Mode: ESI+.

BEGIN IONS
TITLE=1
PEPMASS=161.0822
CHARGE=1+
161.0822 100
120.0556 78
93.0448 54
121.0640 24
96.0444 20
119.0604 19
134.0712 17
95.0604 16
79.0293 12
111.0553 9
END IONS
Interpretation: Composition C8H9N4+; not identified further. Estimated probability 1.00. RT = 0.1 min.
Assigned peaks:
  161.0822: C8H9N4+ precursor
  134.0712: C7H8N3+ (HCN lost)
  120.0556: C6H6N3+ (C2H3N lost)
  119.0604: C7H7N2+ (CH2N2 lost)
  95.0604: C5H7N2+ (C3H2N2 lost)
  93.0448: C5H5N2+ (C3H4N2 lost)
  79.0293: C4H3N2+ (C4H6N2 lost)

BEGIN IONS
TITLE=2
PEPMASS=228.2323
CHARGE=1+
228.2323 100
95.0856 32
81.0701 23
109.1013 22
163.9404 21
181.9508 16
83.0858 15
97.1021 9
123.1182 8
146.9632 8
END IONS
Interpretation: Composition C14H30NO+; not identified further. Estimated probability 1.00. RT = 2.0 min.
Assigned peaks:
  228.2323: C14H30NO+ precursor
  123.1182: C9H15+
  109.1013: C8H13+
  97.1021: C7H13+
  95.0856: C7H11+
  83.0858: C6H11+
  81.0701: C6H9+

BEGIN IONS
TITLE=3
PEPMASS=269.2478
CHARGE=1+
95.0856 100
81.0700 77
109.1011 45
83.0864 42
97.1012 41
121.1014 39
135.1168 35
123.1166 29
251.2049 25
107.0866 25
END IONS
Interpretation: Composition C17H33O2+; not identified further. Estimated probability 1.00. RT = 1.4 min.
Assigned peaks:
  135.1168: C10H15+
  123.1166: C9H15+
  121.1014: C9H13+
  109.1011: C8H13+
  107.0866: C8H11+
  97.1012: C7H13+
  95.0856: C7H11+
  83.0864: C6H11+
  81.0700: C6H9+

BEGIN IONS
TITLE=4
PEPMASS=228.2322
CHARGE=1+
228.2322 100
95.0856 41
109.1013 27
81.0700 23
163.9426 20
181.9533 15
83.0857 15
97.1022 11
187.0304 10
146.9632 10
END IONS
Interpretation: Composition C14H30NO+; not identified further. Estimated probability 1.00. RT = 1.4 min.
Assigned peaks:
  228.2322: C14H30NO+ precursor
  109.1013: C8H13+
  97.1022: C7H13+
  95.0856: C7H11+
  83.0857: C6H11+
  81.0700: C6H9+

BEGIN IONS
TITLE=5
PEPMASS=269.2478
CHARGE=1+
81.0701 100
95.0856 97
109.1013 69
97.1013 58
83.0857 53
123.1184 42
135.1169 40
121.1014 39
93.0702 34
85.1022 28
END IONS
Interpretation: Composition C17H33O2+; not identified further. Estimated probability 1.00. RT = 0.9 min.
Assigned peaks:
  135.1169: C10H15+
  121.1014: C9H13+
  109.1013: C8H13+
  97.1013: C7H13+
  95.0856: C7H11+
  93.0702: C7H9+
  85.1022: C6H13+
  83.0857: C6H11+
  81.0701: C6H9+

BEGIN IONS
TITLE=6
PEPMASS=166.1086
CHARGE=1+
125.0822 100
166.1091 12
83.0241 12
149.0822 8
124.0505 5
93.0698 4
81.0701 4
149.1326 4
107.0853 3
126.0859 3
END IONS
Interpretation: Composition C7H12N5+; not identified further. Estimated probability 1.00. RT = 0.1 min.
Assigned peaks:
  166.1091: C7H12N5+ precursor
  149.0822: C7H9N4+ (NH3 lost)
  125.0822: C5H9N4+ (C2H3N lost)

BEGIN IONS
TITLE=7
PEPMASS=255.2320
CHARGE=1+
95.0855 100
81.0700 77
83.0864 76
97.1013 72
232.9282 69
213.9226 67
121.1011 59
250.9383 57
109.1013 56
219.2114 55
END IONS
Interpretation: Composition C16H31O2+; not identified further. Likely class: Fatty Acyls. Estimated probability 1.00. RT = 0.8 min.
Assigned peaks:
  219.2114: C16H27+ (2 H2O lost)
  121.1011: C9H13+
  109.1013: C8H13+
  97.1013: C7H13+
  95.0855: C7H11+
  83.0864: C6H11+
  81.0700: C6H9+

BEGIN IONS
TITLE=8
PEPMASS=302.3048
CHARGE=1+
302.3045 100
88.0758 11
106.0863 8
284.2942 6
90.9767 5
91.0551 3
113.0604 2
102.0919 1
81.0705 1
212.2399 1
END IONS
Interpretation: Composition C18H40NO2+; not identified further. Estimated probability 1.00. RT = 5.5 min.
Candidates, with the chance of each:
  stearic acid, CCCCCCCCCCCCCCCCCC(=O)O as [M+NH4]+, p=0.30
  2,2'-(Tetradecylimino)diethanol, CCCCCCCCCCCCCCN(CCO)CCO as [M+H]+, p=0.28
  something else, p=0.42
Assigned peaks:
  302.3045: C18H40NO2+ precursor
  284.2942: C18H38NO+ (H2O lost)
  106.0863: C4H12NO2+
  102.0919: C5H12NO+
  88.0758: C4H10NO+
  81.0705: C6H9+

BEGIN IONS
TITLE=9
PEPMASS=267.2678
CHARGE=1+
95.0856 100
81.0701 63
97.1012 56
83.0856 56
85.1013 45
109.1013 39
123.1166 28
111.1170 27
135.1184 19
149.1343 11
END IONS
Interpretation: Composition C18H35O+; not identified further. Estimated probability 1.00. RT = 0.5 min.
Assigned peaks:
  123.1166: C9H15+
  111.1170: C8H15+
  109.1013: C8H13+
  97.1012: C7H13+
  95.0856: C7H11+
  85.1013: C6H13+
  83.0856: C6H11+
  81.0701: C6H9+

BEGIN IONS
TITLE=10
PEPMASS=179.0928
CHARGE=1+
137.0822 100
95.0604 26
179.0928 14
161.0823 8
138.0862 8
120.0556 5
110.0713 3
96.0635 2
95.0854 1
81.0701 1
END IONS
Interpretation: Likely formula C8H10N4O ([M+H]+, ion C8H11N4O+). Estimated probability 0.91. RT = 0.0 min.
Assigned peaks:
  179.0928: C8H11N4O+ precursor
  161.0823: C8H9N4+ (H2O lost)
  137.0822: C6H9N4+ (C2H2O lost)
  120.0556: C6H6N3+ (C2H5NO lost)
  95.0604: C5H7N2+ (C3H4N2O lost)

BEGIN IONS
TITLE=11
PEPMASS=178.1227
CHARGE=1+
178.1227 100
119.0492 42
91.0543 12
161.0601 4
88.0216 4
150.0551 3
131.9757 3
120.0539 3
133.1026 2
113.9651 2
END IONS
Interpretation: Composition C11H16NO+; not identified further. Estimated probability 1.00. RT = 1.6 min.
Assigned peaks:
  178.1227: C11H16NO+ precursor
  133.1026: C10H13+ (CH3NO lost)
  119.0492: C8H7O+ (C3H9N lost)
  91.0543: C7H7+ (C4H9NO lost)

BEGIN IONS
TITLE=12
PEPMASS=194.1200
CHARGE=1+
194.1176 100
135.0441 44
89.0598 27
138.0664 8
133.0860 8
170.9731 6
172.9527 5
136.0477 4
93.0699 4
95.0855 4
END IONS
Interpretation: Composition C11H16NO2+; not identified further. Estimated probability 0.92. RT = 0.8 min.
Assigned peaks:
  194.1176: C11H16NO2+ precursor
  135.0441: C8H7O2+ (C3H9N lost)
  95.0855: C7H11+ (C4H5NO2 lost)
  93.0699: C7H9+

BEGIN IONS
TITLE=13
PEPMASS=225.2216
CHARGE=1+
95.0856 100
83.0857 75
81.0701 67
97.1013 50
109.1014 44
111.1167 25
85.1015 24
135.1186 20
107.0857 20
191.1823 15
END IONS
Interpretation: Composition C15H29O+; not identified further. Estimated probability 0.99. RT = 0.1 min.
Assigned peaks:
  111.1167: C8H15+
  109.1014: C8H13+
  107.0857: C8H11+
  97.1013: C7H13+
  95.0856: C7H11+
  85.1015: C6H13+
  83.0857: C6H11+
  81.0701: C6H9+

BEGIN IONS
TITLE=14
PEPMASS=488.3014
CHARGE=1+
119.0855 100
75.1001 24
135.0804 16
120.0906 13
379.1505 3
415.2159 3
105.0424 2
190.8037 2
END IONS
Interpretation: Composition C28H42NO6+; not identified further. Estimated probability 0.96. RT = 5.2 min.
Assigned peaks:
  135.0804: C9H11O+
  119.0855: C9H11+

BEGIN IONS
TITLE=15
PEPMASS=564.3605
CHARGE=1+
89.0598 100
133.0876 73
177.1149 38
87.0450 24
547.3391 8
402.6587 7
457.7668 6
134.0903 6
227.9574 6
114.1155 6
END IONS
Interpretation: Composition C24H54NO13+; not identified further. Likely class: Organooxygen compounds. Estimated probability 1.00. RT = 3.1 min.
Assigned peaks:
  89.0598: C4H9O2+
  87.0450: C4H7O2+

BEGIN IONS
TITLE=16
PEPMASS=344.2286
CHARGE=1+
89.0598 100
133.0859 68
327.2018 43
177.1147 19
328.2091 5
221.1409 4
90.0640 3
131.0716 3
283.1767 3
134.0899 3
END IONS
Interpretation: Best structure, with high confidence: heptaethylene glycol, OCCOCCOCCOCCOCCOCCOCCO (C14H30O8, [M+NH4]+). Likely class: Organooxygen compounds. Estimated probability 0.96. RT = 2.6 min.
Candidates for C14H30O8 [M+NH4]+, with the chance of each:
  heptaethylene glycol, OCCOCCOCCOCCOCCOCCOCCO, p=0.96
  something else, p=0.04
Assigned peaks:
  327.2018: C14H31O8+ (NH3 lost)
  133.0859: C6H13O3+ (piece *CCOCCOCCO)
  89.0598: C4H9O2+ (piece *CCOCCO)

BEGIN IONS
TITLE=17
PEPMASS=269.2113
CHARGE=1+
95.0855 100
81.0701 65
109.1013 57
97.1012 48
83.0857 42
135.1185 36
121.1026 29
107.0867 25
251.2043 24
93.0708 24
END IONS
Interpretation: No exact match. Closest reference: FA 16:1 ([M+H-H2O]+ 237.2213), shifted by +31.9898 (+O2). That gives C16H29O3+. Treat the relationship as a lead only. RT = 2.2 min.
Assigned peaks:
  109.1013: C8H13+
  107.0867: C8H11+
  97.1012: C7H13+
  95.0855: C7H11+
  93.0708: C7H9+
  83.0857: C6H11+
  81.0701: C6H9+

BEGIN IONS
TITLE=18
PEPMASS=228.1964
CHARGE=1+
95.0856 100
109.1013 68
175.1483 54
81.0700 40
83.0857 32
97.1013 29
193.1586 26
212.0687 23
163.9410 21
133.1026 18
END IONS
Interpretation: Composition C13H26NO2+; not identified further. Likely class: Fatty Acyls. Estimated probability 1.00. RT = 4.5 min.
Assigned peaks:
  193.1586: C13H21O+ (H2O + NH3 lost)
  175.1483: C13H19+ (2 H2O + NH3 lost)
  109.1013: C8H13+
  97.1013: C7H13+
  95.0856: C7H11+
  83.0857: C6H11+
  81.0700: C6H9+

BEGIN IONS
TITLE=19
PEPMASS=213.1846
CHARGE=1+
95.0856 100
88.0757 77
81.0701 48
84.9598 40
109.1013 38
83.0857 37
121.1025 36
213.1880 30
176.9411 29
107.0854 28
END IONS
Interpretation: Likely formula C13H24O2 ([M+H]+, ion C13H25O2+). Estimated probability 0.93. RT = 1.1 min.
Assigned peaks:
  109.1013: C8H13+
  107.0854: C8H11+
  95.0856: C7H11+
  83.0857: C6H11+
  81.0701: C6H9+

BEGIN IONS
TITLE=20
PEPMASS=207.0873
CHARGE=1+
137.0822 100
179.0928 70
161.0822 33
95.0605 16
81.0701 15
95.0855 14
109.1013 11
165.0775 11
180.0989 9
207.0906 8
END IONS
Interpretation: Composition C9H11N4O2+; not identified further. Estimated probability 0.99. RT = 0.1 min.
Assigned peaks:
  179.0928: C8H11N4O+ (CO lost)
  165.0775: C7H9N4O+ (C2H2O lost)
  161.0822: C8H9N4+ (CH2O2 lost)
  137.0822: C6H9N4+ (C3H2O2 lost)
  95.0855: C7H11+
  95.0605: C5H7N2+
  81.0701: C6H9+

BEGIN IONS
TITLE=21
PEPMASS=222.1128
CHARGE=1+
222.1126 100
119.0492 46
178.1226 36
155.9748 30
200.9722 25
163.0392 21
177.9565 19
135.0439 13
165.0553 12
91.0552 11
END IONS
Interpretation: Composition C12H16NO3+; not identified further. Estimated probability 0.96. RT = 1.6 min.
Assigned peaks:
  222.1126: C12H16NO3+ precursor
  178.1226: C11H16NO+ (CO2 lost)
  165.0553: C9H9O3+ (C3H7N lost)
  163.0392: C9H7O3+ (C3H9N lost)
  135.0439: C8H7O2+ (C4H9NO lost)
  119.0492: C8H7O+
  91.0552: C7H7+

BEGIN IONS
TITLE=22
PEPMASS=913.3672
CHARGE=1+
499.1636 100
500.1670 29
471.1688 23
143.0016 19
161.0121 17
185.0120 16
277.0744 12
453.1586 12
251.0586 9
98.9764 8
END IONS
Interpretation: Unassigned. RT = 5.2 min

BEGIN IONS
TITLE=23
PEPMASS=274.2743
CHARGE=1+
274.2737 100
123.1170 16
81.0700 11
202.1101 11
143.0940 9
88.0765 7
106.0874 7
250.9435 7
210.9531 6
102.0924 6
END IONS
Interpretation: Composition C16H36NO2+; not identified further. Estimated probability 0.99. RT = 4.8 min.
Assigned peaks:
  274.2737: C16H36NO2+ precursor
  123.1170: C9H15+
  81.0700: C6H9+

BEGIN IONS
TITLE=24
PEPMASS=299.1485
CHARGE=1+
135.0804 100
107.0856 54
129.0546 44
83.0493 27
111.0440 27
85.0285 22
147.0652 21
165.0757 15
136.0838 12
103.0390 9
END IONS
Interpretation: Likely formula C15H22O6 ([M+H]+, ion C15H23O6+). Estimated probability 0.98. RT = 5.2 min.
Candidates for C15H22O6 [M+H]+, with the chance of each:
  Cc1ccc(C2OCC(O)C(C(O)C(O)CO)O2)cc1C, p=0.09
  Cc1ccc(C2OC(CO)C(O)C(C(O)CO)O2)cc1C, p=0.08
  Cc1ccc(C2OCC(O)C(C(O)C(O)CO)O2)c(C)c1, p=0.06
  something else, p=0.77
Assigned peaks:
  165.0757: C6H13O5+
  147.0652: C6H11O4+
  135.0804: C9H11O+
  129.0546: C6H9O3+
  111.0440: C6H7O2+
  107.0856: C8H11+
  103.0390: C4H7O3+
  85.0285: C4H5O2+
  83.0493: C5H7O+

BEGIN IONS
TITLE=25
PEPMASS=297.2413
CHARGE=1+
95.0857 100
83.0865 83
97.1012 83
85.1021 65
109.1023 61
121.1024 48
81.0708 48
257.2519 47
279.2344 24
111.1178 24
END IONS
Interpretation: Level 4: C18H33O3+. RT = 0.1 min.
Assigned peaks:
  121.1024: C9H13+
  111.1178: C8H15+
  109.1023: C8H13+
  97.1012: C7H13+
  95.0857: C7H11+
  85.1021: C6H13+
  83.0865: C6H11+
  81.0708: C6H9+

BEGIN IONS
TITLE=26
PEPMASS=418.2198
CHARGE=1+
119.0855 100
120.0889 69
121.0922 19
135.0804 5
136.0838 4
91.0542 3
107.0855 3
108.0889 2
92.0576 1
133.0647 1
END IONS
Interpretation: Unknown. RT = 5.3 min

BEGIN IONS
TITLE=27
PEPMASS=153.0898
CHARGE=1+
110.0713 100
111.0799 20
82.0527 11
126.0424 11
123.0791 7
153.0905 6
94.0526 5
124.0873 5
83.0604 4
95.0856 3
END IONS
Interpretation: Unassigned. RT = 0.4 min

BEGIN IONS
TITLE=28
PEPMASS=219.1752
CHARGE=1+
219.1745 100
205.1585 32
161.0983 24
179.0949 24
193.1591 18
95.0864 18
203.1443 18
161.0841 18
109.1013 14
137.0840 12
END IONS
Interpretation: Composition C15H23O+; not identified further. Estimated probability 0.90. RT = 0.3 min.
Assigned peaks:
  219.1745: C15H23O+ precursor
  205.1585: C14H21O+ (CH2 lost)
  203.1443: C14H19O+ (CH4 lost)
  193.1591: C13H21O+ (C2H2 lost)
  109.1013: C8H13+
  95.0864: C7H11+

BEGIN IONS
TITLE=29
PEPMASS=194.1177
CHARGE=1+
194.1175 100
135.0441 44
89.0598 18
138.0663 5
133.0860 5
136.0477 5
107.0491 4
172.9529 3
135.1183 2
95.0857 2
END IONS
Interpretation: Composition C11H16NO2+; not identified further. Estimated probability 0.99. RT = 0.7 min.
Assigned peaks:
  194.1175: C11H16NO2+ precursor
  135.0441: C8H7O2+ (C3H9N lost)
  107.0491: C7H7O+ (C4H9NO lost)
  95.0857: C7H11+ (C4H5NO2 lost)

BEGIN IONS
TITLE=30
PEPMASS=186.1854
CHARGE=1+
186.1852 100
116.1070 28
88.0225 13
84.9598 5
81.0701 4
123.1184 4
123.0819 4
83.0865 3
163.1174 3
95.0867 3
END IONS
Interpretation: Likely formula C11H23NO ([M+H]+, ion C11H24NO+). Estimated probability 0.95. RT = 5.5 min.
Candidates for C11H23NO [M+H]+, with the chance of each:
  N-pentylhexanamide, CCCCCNC(=O)CCCCC, p=0.11
  N-[(2S)-2-methylbutyl]hexanamide, CCCCCC(=O)NCC(C)CC, p=0.10
  CCC(C)CNC(=O)C(C)C(C)C (in silico), p=0.08
  3-methyl-N-(2-methylbutyl)pentanamide, CCC(C)CNC(=O)CC(C)CC, p=0.07
  something else, p=0.64
Assigned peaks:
  186.1852: C11H24NO+ precursor
  116.1070: C6H14NO+ (C5H10 lost)
  95.0867: C7H11+ (C4H13NO lost)
  83.0865: C6H11+
  81.0701: C6H9+

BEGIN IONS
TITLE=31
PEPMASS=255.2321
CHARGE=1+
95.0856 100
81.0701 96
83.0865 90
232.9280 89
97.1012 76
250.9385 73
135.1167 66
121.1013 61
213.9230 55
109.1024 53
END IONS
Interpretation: Composition C16H31O2+; not identified further. Estimated probability 1.00. RT = 1.1 min.
Assigned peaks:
  135.1167: C10H15+
  121.1013: C9H13+
  109.1024: C8H13+
  97.1012: C7H13+
  95.0856: C7H11+
  83.0865: C6H11+
  81.0701: C6H9+

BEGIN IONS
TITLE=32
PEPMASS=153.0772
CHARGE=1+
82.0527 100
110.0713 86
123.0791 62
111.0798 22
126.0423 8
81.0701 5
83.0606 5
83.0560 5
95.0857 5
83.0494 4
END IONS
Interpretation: Composition C6H9N4O+; not identified further. Estimated probability 0.99. RT = 0.1 min.
Assigned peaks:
  110.0713: C5H8N3+ (HNCO lost)
  83.0606: C4H7N2+ (C2H2N2O lost)

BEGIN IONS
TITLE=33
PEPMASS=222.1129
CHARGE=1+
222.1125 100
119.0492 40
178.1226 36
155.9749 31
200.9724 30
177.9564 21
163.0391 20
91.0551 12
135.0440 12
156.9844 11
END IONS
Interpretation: Composition C12H16NO3+; not identified further. Estimated probability 0.96. RT = 1.1 min.
Assigned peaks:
  222.1125: C12H16NO3+ precursor
  178.1226: C11H16NO+ (CO2 lost)
  163.0391: C9H7O3+ (C3H9N lost)
  135.0440: C8H7O2+ (C4H9NO lost)
  119.0492: C8H7O+
  91.0551: C7H7+

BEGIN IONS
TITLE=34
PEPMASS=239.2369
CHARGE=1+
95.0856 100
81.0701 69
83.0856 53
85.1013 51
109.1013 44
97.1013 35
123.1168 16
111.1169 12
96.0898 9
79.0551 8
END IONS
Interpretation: Composition C16H31O+; not identified further. Likely class: Fatty Acyls. Estimated probability 1.00. RT = 0.4 min.
Assigned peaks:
  123.1168: C9H15+
  111.1169: C8H15+
  109.1013: C8H13+
  97.1013: C7H13+
  95.0856: C7H11+
  85.1013: C6H13+
  83.0856: C6H11+
  81.0701: C6H9+
  79.0551: C6H7+

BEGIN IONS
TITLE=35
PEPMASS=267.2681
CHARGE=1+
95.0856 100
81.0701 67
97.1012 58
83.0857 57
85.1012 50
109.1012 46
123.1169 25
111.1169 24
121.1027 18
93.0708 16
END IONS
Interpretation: Composition C18H35O+; not identified further. Estimated probability 1.00. RT = 0.1 min.
Assigned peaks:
  123.1169: C9H15+
  111.1169: C8H15+
  109.1012: C8H13+
  97.1012: C7H13+
  95.0856: C7H11+
  93.0708: C7H9+
  85.1012: C6H13+
  83.0857: C6H11+
  81.0701: C6H9+

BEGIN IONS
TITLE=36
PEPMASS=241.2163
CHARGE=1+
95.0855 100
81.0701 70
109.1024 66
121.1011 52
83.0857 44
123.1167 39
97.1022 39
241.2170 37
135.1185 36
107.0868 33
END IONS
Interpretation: Likely formula C15H28O2 ([M+H]+, ion C15H29O2+). Estimated probability 0.86. RT = 1.4 min.
Assigned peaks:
  241.2170: C15H29O2+ precursor
  123.1167: C9H15+
  121.1011: C9H13+
  109.1024: C8H13+
  107.0868: C8H11+
  97.1022: C7H13+
  95.0855: C7H11+
  83.0857: C6H11+
  81.0701: C6H9+

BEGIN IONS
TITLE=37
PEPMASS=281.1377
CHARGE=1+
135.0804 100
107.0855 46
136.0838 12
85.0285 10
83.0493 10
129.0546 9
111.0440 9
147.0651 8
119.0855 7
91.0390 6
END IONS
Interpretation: Composition C15H21O5+; not identified further. Estimated probability 0.99. RT = 5.3 min.
Candidates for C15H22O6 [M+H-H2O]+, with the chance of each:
  Cc1ccc(C2OC(CO)C(O)C(C(O)CO)O2)cc1C, p=0.09
  Cc1ccc(C2OCC(O)C(C(O)C(O)CO)O2)c(C)c1, p=0.05
  something else, p=0.86
Assigned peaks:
  147.0651: C6H11O4+
  135.0804: C9H11O+
  129.0546: C6H9O3+
  119.0855: C9H11+
  111.0440: C6H7O2+
  107.0855: C8H11+
  91.0390: C3H7O3+
  85.0285: C4H5O2+
  83.0493: C5H7O+

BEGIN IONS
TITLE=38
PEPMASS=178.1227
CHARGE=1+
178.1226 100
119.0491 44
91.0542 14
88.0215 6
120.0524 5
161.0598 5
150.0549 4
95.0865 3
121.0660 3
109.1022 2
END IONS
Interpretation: Composition C11H16NO+; not identified further. Estimated probability 0.99. RT = 1.1 min.
Assigned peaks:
  178.1226: C11H16NO+ precursor
  121.0660: C8H9O+ (C3H7N lost)
  119.0491: C8H7O+ (C3H9N lost)
  109.1022: C8H13+ (C3H3NO lost)
  95.0865: C7H11+ (C4H5NO lost)
  91.0542: C7H7+ (C4H9NO lost)

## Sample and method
Mass spectrometer: Q Exactive
Preparation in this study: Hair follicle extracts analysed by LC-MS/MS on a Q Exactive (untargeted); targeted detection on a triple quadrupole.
Run type: standard
Project: hair follicles propimycin detection
Keywords: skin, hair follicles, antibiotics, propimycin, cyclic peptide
